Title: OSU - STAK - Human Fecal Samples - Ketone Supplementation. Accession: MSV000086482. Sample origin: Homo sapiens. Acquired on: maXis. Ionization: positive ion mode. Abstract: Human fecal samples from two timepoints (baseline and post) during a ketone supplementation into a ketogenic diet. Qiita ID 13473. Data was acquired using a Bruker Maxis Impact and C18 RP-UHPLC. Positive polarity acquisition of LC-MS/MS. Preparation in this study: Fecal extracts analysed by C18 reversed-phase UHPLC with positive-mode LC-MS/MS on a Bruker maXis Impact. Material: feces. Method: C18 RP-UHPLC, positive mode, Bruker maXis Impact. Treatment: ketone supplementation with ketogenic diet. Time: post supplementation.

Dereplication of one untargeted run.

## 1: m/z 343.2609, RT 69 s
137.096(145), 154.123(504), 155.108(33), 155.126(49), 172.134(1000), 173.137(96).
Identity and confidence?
Ion formula C18H35N2O4+; adduct and structure open. Class: Carboxylic acids and derivatives.
Peak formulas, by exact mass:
137.096 C9H13O+
154.123 C9H16NO+
172.134 C9H18NO2+

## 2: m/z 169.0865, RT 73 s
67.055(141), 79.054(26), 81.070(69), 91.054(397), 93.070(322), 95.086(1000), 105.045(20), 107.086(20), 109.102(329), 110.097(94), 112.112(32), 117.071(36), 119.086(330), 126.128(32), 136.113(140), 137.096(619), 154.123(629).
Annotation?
Ion formula C9H13O3+; adduct and structure open.
Peak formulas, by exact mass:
67.055 C5H7+
81.070 C6H9+
91.054 C7H7+
93.070 C7H9+
95.086 C7H11+

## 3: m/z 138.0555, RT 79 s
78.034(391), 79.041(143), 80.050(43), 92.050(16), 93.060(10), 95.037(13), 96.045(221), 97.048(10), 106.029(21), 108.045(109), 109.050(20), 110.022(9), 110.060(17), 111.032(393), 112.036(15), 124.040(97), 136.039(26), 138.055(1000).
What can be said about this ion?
Ion formula C7H8NO2+; adduct and structure open.
Peak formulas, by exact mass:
78.034 C5H4N+
79.041 C5H5N+•
80.050 C5H6N+
96.045 C5H6NO+
106.029 C6H4NO+
108.045 C6H6NO+
110.060 C6H8NO+
111.032 C5H5NO2+•
124.040 C6H6NO2+
138.055 C7H8NO2+ (precursor)

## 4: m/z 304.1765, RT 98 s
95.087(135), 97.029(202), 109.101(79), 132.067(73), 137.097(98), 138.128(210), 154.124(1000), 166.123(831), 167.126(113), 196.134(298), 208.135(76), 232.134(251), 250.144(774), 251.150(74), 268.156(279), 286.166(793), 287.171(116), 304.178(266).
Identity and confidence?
Ion C14H26NO6+, likely [M+H]+ of C14H25NO6; structure open.
Chance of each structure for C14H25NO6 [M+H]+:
O=C(O)CC1(CNCC2(O)OCC(O)C2O)CCCCC1 (in silico): 0.14
CC(C)CC1CC(=O)N(CC2(O)OCC(O)C(O)C2O)C1: 0.03
not listed: 0.83
Peak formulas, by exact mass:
95.087 C7H11+
97.029 C5H5O2+
109.101 C8H13+
132.067 C5H10NO3+
137.097 C9H13O+
138.128 C9H16N+
154.124 C9H16NO+
166.123 C10H16NO+
196.134 C11H18NO2+
208.135 C12H18NO2+
232.134 C14H18NO2+
250.144 C14H20NO3+
268.156 C14H22NO4+
286.166 C14H24NO5+
304.178 C14H26NO6+ (precursor)

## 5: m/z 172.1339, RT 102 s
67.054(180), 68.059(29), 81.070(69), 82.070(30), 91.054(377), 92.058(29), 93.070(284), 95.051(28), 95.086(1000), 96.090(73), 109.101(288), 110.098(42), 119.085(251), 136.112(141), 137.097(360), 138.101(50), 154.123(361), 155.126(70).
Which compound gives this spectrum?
Level 2: gabapentin | C9H17NO2 | [M+H]+ | NCC1(CC(=O)O)CCCCC1 No standard was run, so an isomer is possible.
Peak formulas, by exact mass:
81.070 C6H9+
91.054 C7H7+
93.070 C7H9+
95.086 C7H11+
109.101 C8H13+
119.085 C9H11+
136.112 C9H14N+
137.097 C9H13O+
154.123 C9H16NO+

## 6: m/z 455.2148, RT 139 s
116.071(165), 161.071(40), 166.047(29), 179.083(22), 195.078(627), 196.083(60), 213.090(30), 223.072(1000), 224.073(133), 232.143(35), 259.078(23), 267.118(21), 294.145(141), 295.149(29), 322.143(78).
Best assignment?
No confident match or formula.

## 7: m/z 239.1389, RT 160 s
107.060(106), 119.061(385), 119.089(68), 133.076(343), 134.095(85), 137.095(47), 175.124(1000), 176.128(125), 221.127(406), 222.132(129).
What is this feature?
Ion C12H19N2O3+, likely [M+H]+ of C12H18N2O3; structure open.
Peak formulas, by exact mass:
107.060 C6H7N2+
119.061 C7H7N2+
133.076 C8H9N2+
175.124 C11H15N2+
221.127 C12H17N2O2+

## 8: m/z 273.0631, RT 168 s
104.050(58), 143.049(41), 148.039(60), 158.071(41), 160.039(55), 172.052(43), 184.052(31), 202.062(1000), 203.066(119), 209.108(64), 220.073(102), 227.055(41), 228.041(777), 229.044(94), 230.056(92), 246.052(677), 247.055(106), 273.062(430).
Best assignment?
Ion C12H9N4O4+, likely [M+H]+ of C12H8N4O4; structure open.
Chance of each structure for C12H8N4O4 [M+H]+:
10-methyl-2,4-dioxobenzo[g]pteridine-7-carboxylic acid, Cn1c2nc(=O)[nH]c(=O)c-2nc2cc(C(=O)O)ccc21: 0.25
7-methyl-2,4-dioxo-1H-benzo[g]pteridine-8-carboxylic acid, Cc1cc2nc3c(=O)[nH]c(=O)[nH]c3nc2cc1C(=O)O: 0.18
8-methyl-2,4-dioxo-1H-benzo[g]pteridine-7-carboxylic acid, Cc1cc2nc3[nH]c(=O)[nH]c(=O)c3nc2cc1C(=O)O: 0.11
4-(2,6-dioxo-3,5-dihydropurin-8-yl)benzoic acid, O=C1NC(=O)C2N=C(c3ccc(C(=O)O)cc3)N=C2N1: 0.05
not listed: 0.41
Peak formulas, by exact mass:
104.050 C7H6N+
143.049 C10H7O+
158.071 C9H8N3+
172.052 C9H6N3O+
202.062 C10H8N3O2+
228.041 C11H6N3O3+
230.056 C11H8N3O3+
246.052 C11H8N3O4+
273.062 C12H9N4O4+ (precursor)

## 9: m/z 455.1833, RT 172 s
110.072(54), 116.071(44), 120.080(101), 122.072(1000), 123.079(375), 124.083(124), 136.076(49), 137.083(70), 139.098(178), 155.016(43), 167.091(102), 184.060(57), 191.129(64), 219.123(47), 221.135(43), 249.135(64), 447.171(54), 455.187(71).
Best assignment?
Not annotated.

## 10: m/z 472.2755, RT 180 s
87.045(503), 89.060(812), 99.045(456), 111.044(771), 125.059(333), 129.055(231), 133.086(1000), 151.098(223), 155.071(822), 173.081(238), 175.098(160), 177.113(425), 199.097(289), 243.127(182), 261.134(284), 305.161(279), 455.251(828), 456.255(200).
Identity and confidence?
Ion C20H42NO11+, likely [M+NH4]+ of C20H38O11; structure open.
Chance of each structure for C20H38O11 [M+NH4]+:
OCCOCCOCCOCCOC1COC2C(OCCOCCOCCO)COC12 (in silico): 0.12
OCCOCCOCCOCCOC=COC=COCCOCCOCCOCCO (in silico): 0.03
not listed: 0.85
Peak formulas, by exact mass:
87.045 C4H7O2+
89.060 C4H9O2+
99.045 C5H7O2+
111.044 C6H7O2+
125.059 C7H9O2+
129.055 C6H9O3+
133.086 C6H13O3+
151.098 C6H15O4+
155.071 C8H11O3+
173.081 C8H13O4+
175.098 C8H15O4+
177.113 C8H17O4+
199.097 C10H15O4+
243.127 C15H17NO2+•
455.251 C20H39O11+

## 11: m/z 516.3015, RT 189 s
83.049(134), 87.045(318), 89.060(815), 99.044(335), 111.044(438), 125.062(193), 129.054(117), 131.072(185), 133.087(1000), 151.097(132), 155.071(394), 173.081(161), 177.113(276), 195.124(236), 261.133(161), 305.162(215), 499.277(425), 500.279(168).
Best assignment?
Ion C22H46NO12+, likely [M+NH4]+ of C22H42O12; structure open.
Chance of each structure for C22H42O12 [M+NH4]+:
OCCOCCOCCOCCOC1COC2C(OCCOCCOCCOCCO)COC12: 0.35
O=C(CCCCC(=O)OCCOCCOCCOCCO)OCCOCCOCCOCCO: 0.16
not listed: 0.49
Peak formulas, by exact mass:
83.049 C5H7O+
87.045 C4H7O2+
89.060 C4H9O2+
99.044 C5H7O2+
111.044 C6H7O2+
129.054 C6H9O3+
131.072 C6H11O3+
133.087 C6H13O3+
151.097 C6H15O4+
155.071 C8H11O3+
173.081 C8H13O4+
177.113 C8H17O4+
195.124 C8H19O5+
261.133 C12H21O6+
499.277 C22H43O12+

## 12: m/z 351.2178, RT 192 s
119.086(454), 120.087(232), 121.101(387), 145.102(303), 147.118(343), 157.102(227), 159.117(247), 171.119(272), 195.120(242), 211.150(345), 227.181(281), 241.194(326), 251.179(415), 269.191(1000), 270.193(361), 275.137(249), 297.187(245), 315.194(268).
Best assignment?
Ion C20H31O5+, likely [M+H]+ of C20H30O5; structure open.
Peak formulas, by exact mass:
119.086 C9H11+
121.101 C9H13+
145.102 C11H13+
147.118 C11H15+
157.102 C12H13+
159.117 C12H15+
227.181 C17H23+
241.194 C18H25+
251.179 C19H23+
269.191 C19H25O+
297.187 C20H25O2+
315.194 C20H27O3+

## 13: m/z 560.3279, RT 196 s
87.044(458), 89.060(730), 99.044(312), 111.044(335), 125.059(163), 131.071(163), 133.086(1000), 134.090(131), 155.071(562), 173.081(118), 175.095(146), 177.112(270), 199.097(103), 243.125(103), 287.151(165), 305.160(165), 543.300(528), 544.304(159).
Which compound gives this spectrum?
Ion C24H50NO13+, likely [M+NH4]+ of C24H46O13; structure open.
Peak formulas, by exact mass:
87.044 C4H7O2+
89.060 C4H9O2+
99.044 C5H7O2+
111.044 C6H7O2+
125.059 C7H9O2+
131.071 C6H11O3+
133.086 C6H13O3+
155.071 C8H11O3+
173.081 C8H13O4+
177.112 C8H17O4+
199.097 C10H15O4+
287.151 C14H23O6+
305.160 C14H25O7+
543.300 C24H47O13+

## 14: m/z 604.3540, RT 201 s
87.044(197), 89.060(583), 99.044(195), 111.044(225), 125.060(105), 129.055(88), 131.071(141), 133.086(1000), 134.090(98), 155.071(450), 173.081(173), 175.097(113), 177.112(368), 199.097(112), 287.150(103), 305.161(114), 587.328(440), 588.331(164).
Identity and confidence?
Ion C26H54NO14+, likely [M+NH4]+ of C26H50O14; structure open.
Peak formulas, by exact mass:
87.044 C4H7O2+
89.060 C4H9O2+
99.044 C5H7O2+
111.044 C6H7O2+
125.060 C7H9O2+
129.055 C6H9O3+
131.071 C6H11O3+
133.086 C6H13O3+
155.071 C8H11O3+
173.081 C8H13O4+
175.097 C8H15O4+
177.112 C8H17O4+
199.097 C10H15O4+
287.150 C14H23O6+
305.161 C14H25O7+
587.328 C26H51O14+

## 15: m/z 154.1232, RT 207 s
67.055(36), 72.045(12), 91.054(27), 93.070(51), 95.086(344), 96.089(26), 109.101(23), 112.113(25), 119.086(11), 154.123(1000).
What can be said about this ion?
Putatively Gabapentin-lactam (C9H15NO, [M+H]+): O=C1CC2(CCCCC2)CN1.
Peak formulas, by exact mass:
67.055 C5H7+
72.045 C3H6NO+
91.054 C7H7+
93.070 C7H9+
95.086 C7H11+
109.101 C8H13+
112.113 C7H14N+
119.086 C9H11+
154.123 C9H16NO+ (precursor)

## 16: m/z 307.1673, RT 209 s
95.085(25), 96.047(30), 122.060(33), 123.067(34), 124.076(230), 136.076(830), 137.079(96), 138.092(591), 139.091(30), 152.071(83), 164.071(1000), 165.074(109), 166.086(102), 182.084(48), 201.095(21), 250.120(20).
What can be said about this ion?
Ion formula C16H23N2O4+; adduct and structure open.
Peak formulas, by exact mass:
124.076 C7H10NO+
136.076 C8H10NO+
138.092 C8H12NO+
152.071 C8H10NO2+
164.071 C9H10NO2+
166.086 C9H12NO2+

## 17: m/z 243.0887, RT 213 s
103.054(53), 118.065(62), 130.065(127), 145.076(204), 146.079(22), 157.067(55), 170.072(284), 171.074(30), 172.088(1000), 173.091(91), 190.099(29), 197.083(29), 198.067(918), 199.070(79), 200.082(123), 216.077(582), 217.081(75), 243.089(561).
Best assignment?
lumichrome, C12H10N4O2, [M+H]+, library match (level 2). SMILES Cc1cc2nc3[nH]c(=O)[nH]c(=O)c3nc2cc1C Stereochemistry is not determined.
Peak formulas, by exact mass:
103.054 C8H7+
118.065 C8H8N+
130.065 C9H8N+
145.076 C9H9N2+
170.072 C10H8N3+
172.088 C10H10N3+
197.083 C11H9N4+
198.067 C11H8N3O+
200.082 C11H10N3O+
216.077 C11H10N3O2+
243.089 C12H11N4O2+ (precursor)

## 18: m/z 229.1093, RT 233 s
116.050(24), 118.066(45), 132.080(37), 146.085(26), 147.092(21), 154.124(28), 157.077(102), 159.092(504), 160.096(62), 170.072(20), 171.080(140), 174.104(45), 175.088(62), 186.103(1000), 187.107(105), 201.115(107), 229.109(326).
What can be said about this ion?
Ion C12H13N4O+, likely [M+H]+ of C12H12N4O; structure open.
Peak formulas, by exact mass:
118.066 C8H8N+
157.077 C10H9N2+
159.092 C10H11N2+
174.104 C10H12N3+
175.088 C10H11N2O+
186.103 C11H12N3+
201.115 C11H13N4+
229.109 C12H13N4O+ (precursor)

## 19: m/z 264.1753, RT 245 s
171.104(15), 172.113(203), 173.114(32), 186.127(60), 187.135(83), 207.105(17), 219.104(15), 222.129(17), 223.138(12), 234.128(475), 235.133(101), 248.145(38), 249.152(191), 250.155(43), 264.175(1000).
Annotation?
Ion formula C19H22N+; adduct and structure open.
Peak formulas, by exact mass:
172.113 C12H14N+
186.127 C13H16N+
187.135 C13H17N+•
234.128 C17H16N+
248.145 C18H18N+
249.152 C18H19N+•
264.175 C19H22N+ (precursor)

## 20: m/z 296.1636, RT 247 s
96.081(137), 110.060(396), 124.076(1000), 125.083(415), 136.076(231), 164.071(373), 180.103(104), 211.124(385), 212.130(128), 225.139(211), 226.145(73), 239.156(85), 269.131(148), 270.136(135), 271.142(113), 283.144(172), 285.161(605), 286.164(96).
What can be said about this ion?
No annotation.

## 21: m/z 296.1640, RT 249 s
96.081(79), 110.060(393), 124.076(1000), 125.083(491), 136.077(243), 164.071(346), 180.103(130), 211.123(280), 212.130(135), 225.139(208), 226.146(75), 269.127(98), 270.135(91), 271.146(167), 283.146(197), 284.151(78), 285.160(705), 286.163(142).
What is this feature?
Not annotated.

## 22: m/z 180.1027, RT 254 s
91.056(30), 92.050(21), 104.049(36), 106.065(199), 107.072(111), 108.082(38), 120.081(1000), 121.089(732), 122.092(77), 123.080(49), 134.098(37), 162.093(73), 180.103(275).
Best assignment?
Ion formula C10H14NO2+; adduct and structure open. Class: Pyridines and derivatives.
Peak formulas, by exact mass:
106.065 C7H8N+
107.072 C7H9N+•
120.081 C8H10N+
121.089 C8H11N+•
123.080 C8H11O+
180.103 C10H14NO2+ (precursor)

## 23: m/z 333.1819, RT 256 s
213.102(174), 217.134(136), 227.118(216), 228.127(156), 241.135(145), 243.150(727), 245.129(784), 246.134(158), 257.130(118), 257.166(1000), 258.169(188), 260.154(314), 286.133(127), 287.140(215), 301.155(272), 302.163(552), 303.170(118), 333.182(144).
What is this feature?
Ion C18H25N2O4+, likely [M+H]+ of C18H24N2O4; structure open.
Peak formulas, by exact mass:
213.102 C13H13N2O+
217.134 C13H17N2O+
227.118 C14H15N2O+
228.127 C14H16N2O+•
241.135 C15H17N2O+
243.150 C15H19N2O+
245.129 C14H17N2O2+
257.130 C15H17N2O2+
257.166 C16H21N2O+
260.154 C15H20N2O2+•
286.133 C16H18N2O3+•
287.140 C16H19N2O3+
301.155 C17H21N2O3+
302.163 C17H22N2O3+•
303.170 C17H23N2O3+
333.182 C18H25N2O4+ (precursor)

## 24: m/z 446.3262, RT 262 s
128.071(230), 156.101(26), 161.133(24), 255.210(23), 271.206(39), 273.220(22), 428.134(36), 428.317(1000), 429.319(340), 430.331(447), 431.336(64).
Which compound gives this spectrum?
Ion formula C27H44NO4+; adduct and structure open. Class: Steroids and steroid derivatives.
Peak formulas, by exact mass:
128.071 C6H10NO2+
428.317 C27H42NO3+

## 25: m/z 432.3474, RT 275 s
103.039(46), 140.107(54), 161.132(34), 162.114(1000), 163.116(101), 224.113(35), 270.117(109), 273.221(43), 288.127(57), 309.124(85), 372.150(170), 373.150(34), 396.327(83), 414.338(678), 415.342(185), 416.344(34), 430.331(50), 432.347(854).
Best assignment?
Ion formula C27H46NO3+; adduct and structure open.
Peak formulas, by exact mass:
103.039 C4H7O3+
140.107 C8H14NO+
162.114 C7H16NO3+
273.221 C19H29O+
396.327 C27H42NO+
414.338 C27H44NO2+
432.347 C27H46NO3+ (precursor)

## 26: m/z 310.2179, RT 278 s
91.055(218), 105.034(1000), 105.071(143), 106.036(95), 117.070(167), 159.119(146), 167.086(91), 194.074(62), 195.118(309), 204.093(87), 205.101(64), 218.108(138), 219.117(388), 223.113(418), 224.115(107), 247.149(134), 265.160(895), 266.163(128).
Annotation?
Ion formula C21H28NO+; adduct and structure open.
Peak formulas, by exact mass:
91.055 C7H7+
105.034 C7H5O+
105.071 C8H9+
117.070 C9H9+
167.086 C13H11+
195.118 C15H15+
223.113 C16H15O+
247.149 C19H19+
265.160 C19H21O+

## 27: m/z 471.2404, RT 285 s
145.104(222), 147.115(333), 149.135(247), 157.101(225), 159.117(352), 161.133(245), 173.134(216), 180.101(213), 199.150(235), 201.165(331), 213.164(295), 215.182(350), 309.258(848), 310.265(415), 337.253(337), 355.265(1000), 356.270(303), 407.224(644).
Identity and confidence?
Level 3: related to the [M+H]+ ion of 12-Ketolithocholic acid, CC(CCC(=O)O)C1CCC2C3CCC4CC(O)CCC4(C)C3CC(=O)C12C, with +O3S (+79.9568 Da). 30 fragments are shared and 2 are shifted. Formula C24H38O7S, [M+H]+. The formula is firmer than the structure.
Peak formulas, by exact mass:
157.101 C12H13+
159.117 C12H15+
161.133 C12H17+
199.150 C15H19+
201.165 C15H21+
213.164 C16H21+
215.182 C13H27S+
309.258 C23H33+
310.265 C23H34+•
355.265 C21H39O2S+
407.224 C23H35O4S+

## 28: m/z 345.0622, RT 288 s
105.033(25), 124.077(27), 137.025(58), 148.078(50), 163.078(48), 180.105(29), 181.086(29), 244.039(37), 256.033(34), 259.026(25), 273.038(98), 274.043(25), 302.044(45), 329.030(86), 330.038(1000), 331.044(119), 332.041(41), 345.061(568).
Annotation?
Ion C17H13O8+, likely [M+H]+ of C17H12O8; structure open.
Peak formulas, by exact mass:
137.025 C7H5O3+
273.038 C14H9O6+
329.030 C16H9O8+
330.038 C16H10O8+•
331.044 C16H11O8+
345.061 C17H13O8+ (precursor)

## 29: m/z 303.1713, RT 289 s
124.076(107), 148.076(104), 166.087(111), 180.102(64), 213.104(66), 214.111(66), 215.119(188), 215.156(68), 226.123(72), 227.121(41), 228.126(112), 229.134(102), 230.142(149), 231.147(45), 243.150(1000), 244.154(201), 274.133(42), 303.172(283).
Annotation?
Ion formula C17H23N2O3+; adduct and structure open.
Peak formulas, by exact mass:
124.076 C7H10NO+
148.076 C9H10NO+
166.087 C9H12NO2+
180.102 C10H14NO2+
213.104 C13H13N2O+
215.119 C13H15N2O+
215.156 C14H19N2+
226.123 C15H16NO+
228.126 C14H16N2O+•
229.134 C14H17N2O+
230.142 C14H18N2O+•
243.150 C15H19N2O+
303.172 C17H23N2O3+ (precursor)
